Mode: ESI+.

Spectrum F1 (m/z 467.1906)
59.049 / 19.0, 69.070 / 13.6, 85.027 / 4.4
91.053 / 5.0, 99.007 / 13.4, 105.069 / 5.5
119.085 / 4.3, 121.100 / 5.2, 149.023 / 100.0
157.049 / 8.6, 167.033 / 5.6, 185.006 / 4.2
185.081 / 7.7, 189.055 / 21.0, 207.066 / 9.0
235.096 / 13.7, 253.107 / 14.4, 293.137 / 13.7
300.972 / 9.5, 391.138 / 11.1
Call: The ion is C23H31O10+. tR 15.2 min.
Annotated peaks: 391.138: C20H23O8+ loss of C3H8O2; 293.137: C16H21O5+; 253.107: C13H17O5+; 235.096: C13H15O4+; 207.066: C11H11O4+; 189.055: C11H9O3+; 185.081: C9H13O4+; 167.033: C8H7O4+; 157.049: C7H9O4+; 149.023: C8H5O3+; 121.100: C9H13+; 119.085: C9H11+; 105.069: C8H9+; 99.007: C4H3O3+; 91.053: C7H7+; 85.027: C4H5O2+; 69.070: C5H9+; 59.049: C3H7O+

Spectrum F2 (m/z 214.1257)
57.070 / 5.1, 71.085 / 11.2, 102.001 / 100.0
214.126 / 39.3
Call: Best structure, with high confidence: Octhilinone, CCCCCCCCn1sccc1=O (C11H19NOS, [M+H]+). tR 15.2 min.
Ranked candidates for C11H19NOS [M+H]+: Octhilinone, CCCCCCCCn1sccc1=O, p=0.97; other, p=0.03
Annotated peaks: 214.126: precursor; 102.001: C3H4NOS+; 71.085: C5H11+ (*CCCCC); 57.070: C4H9+ (*CCCC)

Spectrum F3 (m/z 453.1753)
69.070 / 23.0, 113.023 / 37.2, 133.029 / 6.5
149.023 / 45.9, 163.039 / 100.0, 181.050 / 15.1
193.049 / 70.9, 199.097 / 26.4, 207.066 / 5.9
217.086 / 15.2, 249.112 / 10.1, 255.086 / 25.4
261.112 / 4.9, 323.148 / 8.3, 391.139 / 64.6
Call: Likely formula C22H28O10 ([M+H]+, ion C22H29O10+). tR 15.4 min.
Annotated peaks: 391.139: C20H23O8+ loss of C2H6O2; 323.148: C17H23O6+; 261.112: C15H17O4+; 255.086: C12H15O6+; 249.112: C14H17O4+; 217.086: C13H13O3+; 207.066: C11H11O4+; 199.097: C10H15O4+; 193.049: C10H9O4+; 181.050: C9H9O4+; 163.039: C9H7O3+; 149.023: C8H5O3+; 133.029: C8H5O2+; 113.023: C5H5O3+; 69.070: C5H9+

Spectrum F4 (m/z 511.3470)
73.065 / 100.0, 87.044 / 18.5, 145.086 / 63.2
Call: Tentative composition C25H51O10+. This ion alone may not settle the call. tR 15.5 min.
Annotated peaks: 145.086: C7H13O3+; 87.044: C4H7O2+; 73.065: C4H9O+

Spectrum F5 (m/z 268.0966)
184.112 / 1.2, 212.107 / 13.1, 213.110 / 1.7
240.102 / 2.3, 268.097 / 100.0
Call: The ion is C16H14NO3+. Class: Coumarins and derivatives. tR 15.6 min.
Ranked candidates for C16H15NO4 [M+H-H2O]+: Coumarin 343, O=C(O)c1cc2cc3c4c(c2oc1=O)CCCN4CCC3, p=0.30; other, p=0.70
Annotated peaks: 268.097: precursor; 240.102: C15H14NO2+ loss of CO; 212.107: C14H14NO+ loss of C2O2; 184.112: C13H14N+ loss of C3O3

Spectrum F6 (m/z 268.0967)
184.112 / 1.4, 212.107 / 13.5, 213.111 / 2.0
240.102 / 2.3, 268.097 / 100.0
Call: The ion is C16H14NO3+. tR 15.6 min.
Ranked candidates for C16H15NO4 [M+H-H2O]+: Coumarin 343, O=C(O)c1cc2cc3c4c(c2oc1=O)CCCN4CCC3, p=0.30; other, p=0.70
Annotated peaks: 268.097: precursor; 240.102: C15H14NO2+ loss of CO; 212.107: C14H14NO+ loss of C2O2; 184.112: C13H14N+ loss of C3O3

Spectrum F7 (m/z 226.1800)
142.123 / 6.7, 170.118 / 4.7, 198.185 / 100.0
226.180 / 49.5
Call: The ion is C13H24NO2+. tR 15.7 min.
Annotated peaks: 226.180: precursor; 198.185: C12H24NO+ loss of CO; 170.118: C9H16NO2+ loss of C4H8; 142.123: C8H16NO+ loss of C5H8O

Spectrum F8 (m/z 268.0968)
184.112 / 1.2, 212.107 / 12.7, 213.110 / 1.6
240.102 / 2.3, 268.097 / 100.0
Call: The ion is C16H14NO3+. tR 15.7 min.
Ranked candidates for C16H15NO4 [M+H-H2O]+: Coumarin 343, O=C(O)c1cc2cc3c4c(c2oc1=O)CCCN4CCC3, p=0.30; other, p=0.70
Annotated peaks: 268.097: precursor; 240.102: C15H14NO2+ loss of CO; 212.107: C14H14NO+ loss of C2O2; 184.112: C13H14N+ loss of C3O3

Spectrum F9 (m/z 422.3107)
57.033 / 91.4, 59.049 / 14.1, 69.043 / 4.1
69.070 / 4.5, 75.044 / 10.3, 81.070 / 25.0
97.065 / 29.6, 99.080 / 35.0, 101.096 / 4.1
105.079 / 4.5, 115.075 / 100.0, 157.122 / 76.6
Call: Likely formula C21H40O7 ([M+NH4]+, ion C21H44NO7+). tR 15.9 min.
Annotated peaks: 157.122: C9H17O2+; 115.075: C6H11O2+; 101.096: C6H13O+; 99.080: C6H11O+; 97.065: C6H9O+; 81.070: C6H9+; 75.044: C3H7O2+; 69.070: C5H9+; 59.049: C3H7O+; 57.033: C3H5O+

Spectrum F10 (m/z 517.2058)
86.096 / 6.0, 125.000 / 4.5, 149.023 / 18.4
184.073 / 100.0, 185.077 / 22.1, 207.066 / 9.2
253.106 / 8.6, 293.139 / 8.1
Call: Unassigned. tR 15.9 min.

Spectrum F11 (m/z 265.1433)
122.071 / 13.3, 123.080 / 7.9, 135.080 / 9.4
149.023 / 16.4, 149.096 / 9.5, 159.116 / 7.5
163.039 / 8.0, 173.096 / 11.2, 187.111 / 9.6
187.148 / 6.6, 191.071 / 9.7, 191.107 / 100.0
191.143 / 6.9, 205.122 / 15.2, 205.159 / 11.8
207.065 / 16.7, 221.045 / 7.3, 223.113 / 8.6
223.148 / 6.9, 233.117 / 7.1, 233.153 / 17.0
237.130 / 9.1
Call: The ion is C15H21O4+. tR 15.9 min.
Annotated peaks: 233.117: C14H17O3+ loss of CH4O; 207.065: C11H11O4+ loss of C4H10; 205.122: C13H17O2+ loss of C2H4O2; 191.143: C13H19O+ loss of C2H2O3; 191.107: C12H15O2+ loss of C3H6O2; 191.071: C11H11O3+ loss of C4H10O; 187.148: C14H19+ loss of CH2O4; 187.111: C13H15O+ loss of C2H6O3; 173.096: C12H13O+ loss of C3H8O3; 163.039: C9H7O3+; 159.116: C12H15+; 149.096: C10H13O+; 149.023: C8H5O3+; 135.080: C9H11O+; 123.080: C8H11O+

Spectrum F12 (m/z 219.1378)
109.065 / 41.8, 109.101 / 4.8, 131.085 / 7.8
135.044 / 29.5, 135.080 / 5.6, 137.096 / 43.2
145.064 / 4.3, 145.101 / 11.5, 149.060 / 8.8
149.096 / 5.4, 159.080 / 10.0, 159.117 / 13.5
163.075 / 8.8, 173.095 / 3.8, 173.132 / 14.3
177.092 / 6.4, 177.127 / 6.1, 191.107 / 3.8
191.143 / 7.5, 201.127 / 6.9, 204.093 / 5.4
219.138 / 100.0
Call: The ion is C14H19O2+. tR 16.0 min.
Annotated peaks: 219.138: precursor; 201.127: C14H17O+ loss of H2O; 191.143: C13H19O+ loss of CO; 191.107: C12H15O2+ loss of C2H4; 177.127: C12H17O+ loss of C2H2O; 177.092: C11H13O2+ loss of C3H6; 173.132: C13H17+ loss of CH2O2; 173.095: C12H13O+ loss of C2H6O; 163.075: C10H11O2+ loss of C4H8; 159.117: C12H15+ loss of C2H4O2; 159.080: C11H11O+ loss of C3H8O; 149.096: C10H13O+ loss of C4H6O; 149.060: C9H9O2+ loss of C5H10; 145.101: C11H13+ loss of C3H6O2; 145.064: C10H9O+ loss of C4H10O; 137.096: C9H13O+ loss of C5H6O; 135.080: C9H11O+ loss of C5H8O; 135.044: C8H7O2+ loss of C6H12; 131.085: C10H11+ loss of C4H8O2; 109.101: C8H13+; 109.065: C7H9O+

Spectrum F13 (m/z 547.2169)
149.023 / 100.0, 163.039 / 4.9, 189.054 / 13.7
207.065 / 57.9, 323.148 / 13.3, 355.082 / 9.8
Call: Tentative composition C28H35O11+. tR 16.0 min.
Annotated peaks: 355.082: C19H15O7+; 323.148: C17H23O6+; 207.065: C11H11O4+; 189.054: C11H9O3+; 163.039: C9H7O3+; 149.023: C8H5O3+

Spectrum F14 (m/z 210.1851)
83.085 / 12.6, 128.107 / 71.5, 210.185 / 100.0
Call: Likely formula C13H23NO ([M+H]+, ion C13H24NO+). tR 16.2 min.
Ranked candidates for C13H23NO [M+H]+: N,N-dicyclohexylformamide, O=CN(C1CCCCC1)C1CCCCC1, p=0.40; N-cyclohexylcyclohexanecarboxamide, O=C(NC1CCCCC1)C1CCCCC1, p=0.07; other, p=0.53
Annotated peaks: 210.185: precursor; 128.107: C7H14NO+ loss of C6H10; 83.085: C6H11+

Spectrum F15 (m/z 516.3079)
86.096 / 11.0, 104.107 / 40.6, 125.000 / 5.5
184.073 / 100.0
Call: lysophosphatidylcholine; LPC 18:4; C26H46NO7P; [M+H]+. tR 16.3 min.
Annotated peaks: 184.073: C5H15NO4P+; 125.000: C2H6O4P+; 104.107: C5H14NO+; 86.096: C5H12N+

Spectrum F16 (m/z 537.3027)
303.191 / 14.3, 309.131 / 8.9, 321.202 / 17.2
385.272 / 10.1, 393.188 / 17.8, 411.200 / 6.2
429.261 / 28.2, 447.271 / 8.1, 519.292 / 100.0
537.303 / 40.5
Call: Likely formula C27H46O9 ([M+Na]+, ion C27H46NaO9+). tR 16.4 min.
Annotated peaks: 537.303: precursor; 519.292: C27H44NaO8+ loss of H2O; 447.271: C24H40NaO6+ loss of C3H6O3; 429.261: C24H38NaO5+; 411.200: C21H31O8+; 393.188: C19H30NaO7+; 385.272: C23H38NaO3+; 309.131: C14H22NaO6+

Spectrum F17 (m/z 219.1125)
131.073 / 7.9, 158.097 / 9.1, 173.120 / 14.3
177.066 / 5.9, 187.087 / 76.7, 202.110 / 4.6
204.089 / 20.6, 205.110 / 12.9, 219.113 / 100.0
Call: Likely formula C12H14N2O2 ([M+H]+, ion C12H15N2O2+). tR 16.5 min.
Ranked candidates for C12H14N2O2 [M+H]+: 2,2,4-trimethyl-6-nitro-1H-quinoline, CC1=CC(C)(C)Nc2ccc([N+](=O)[O-])cc21, p=0.31; 2,2,4-trimethyl-7-nitro-1H-quinoline, CC1=CC(C)(C)Nc2cc([N+](=O)[O-])ccc21, p=0.21; 1,3,3-trimethyl-2-methylidene-5-nitroindole, C=C1N(C)c2ccc([N+](=O)[O-])cc2C1(C)C, p=0.06; other, p=0.42
Annotated peaks: 219.113: precursor; 204.089: C11H12N2O2+•; 187.087: C11H11N2O+ loss of CH4O; 177.066: C9H9N2O2+ loss of C3H6; 158.097: C11H12N+ loss of CH3NO2; 131.073: C9H9N+•

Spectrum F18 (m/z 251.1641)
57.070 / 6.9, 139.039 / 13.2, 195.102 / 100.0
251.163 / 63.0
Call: The ion is C15H23O3+. tR 16.7 min.
Annotated peaks: 251.163: precursor; 195.102: C11H15O3+ loss of C4H8; 139.039: C7H7O3+; 57.070: C4H9+

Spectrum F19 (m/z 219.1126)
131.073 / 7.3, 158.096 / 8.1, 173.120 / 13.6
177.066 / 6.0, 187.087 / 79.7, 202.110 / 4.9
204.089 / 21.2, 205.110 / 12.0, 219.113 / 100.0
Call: Likely formula C12H14N2O2 ([M+H]+, ion C12H15N2O2+). tR 16.7 min.
Ranked candidates for C12H14N2O2 [M+H]+: 2,2,4-trimethyl-6-nitro-1H-quinoline, CC1=CC(C)(C)Nc2ccc([N+](=O)[O-])cc21, p=0.31; 2,2,4-trimethyl-7-nitro-1H-quinoline, CC1=CC(C)(C)Nc2cc([N+](=O)[O-])ccc21, p=0.21; 1,3,3-trimethyl-2-methylidene-5-nitroindole, C=C1N(C)c2ccc([N+](=O)[O-])cc2C1(C)C, p=0.06; other, p=0.42
Annotated peaks: 219.113: precursor; 204.089: C11H12N2O2+•; 187.087: C11H11N2O+ loss of CH4O; 177.066: C9H9N2O2+ loss of C3H6; 158.096: C11H12N+ loss of CH3NO2

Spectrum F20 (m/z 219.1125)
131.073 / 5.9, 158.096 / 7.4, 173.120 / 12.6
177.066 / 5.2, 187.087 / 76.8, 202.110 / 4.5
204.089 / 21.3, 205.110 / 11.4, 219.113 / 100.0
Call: Likely formula C12H14N2O2 ([M+H]+, ion C12H15N2O2+). tR 16.7 min.
Ranked candidates for C12H14N2O2 [M+H]+: 2,2,4-trimethyl-6-nitro-1H-quinoline, CC1=CC(C)(C)Nc2ccc([N+](=O)[O-])cc21, p=0.31; 2,2,4-trimethyl-7-nitro-1H-quinoline, CC1=CC(C)(C)Nc2cc([N+](=O)[O-])ccc21, p=0.21; 1,3,3-trimethyl-2-methylidene-5-nitroindole, C=C1N(C)c2ccc([N+](=O)[O-])cc2C1(C)C, p=0.06; other, p=0.42
Annotated peaks: 219.113: precursor; 204.089: C11H12N2O2+•; 187.087: C11H11N2O+ loss of CH4O; 177.066: C9H9N2O2+ loss of C3H6; 158.096: C11H12N+ loss of CH3NO2

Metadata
Source given for the study: environmental samples
Acquired on: Q Exactive
Preparation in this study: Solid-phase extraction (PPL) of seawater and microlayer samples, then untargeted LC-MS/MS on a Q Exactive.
Sample: setting: seaspray mesocosm; material: dissolved organic matter; extract: solid-phase extraction (PPL)
Study: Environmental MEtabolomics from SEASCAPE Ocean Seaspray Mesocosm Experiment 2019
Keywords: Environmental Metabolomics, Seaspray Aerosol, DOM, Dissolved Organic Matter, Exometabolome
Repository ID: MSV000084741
